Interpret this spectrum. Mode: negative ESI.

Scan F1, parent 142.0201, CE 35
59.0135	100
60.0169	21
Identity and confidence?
Not annotated. Observed at 8.0 min.

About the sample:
Source: Vibrio cholerae
Mass spectrometer: Thermo Fusion Orbitrap
Material: bacterial cells
Method: hilic neg
Strain: N16961 background
Sample: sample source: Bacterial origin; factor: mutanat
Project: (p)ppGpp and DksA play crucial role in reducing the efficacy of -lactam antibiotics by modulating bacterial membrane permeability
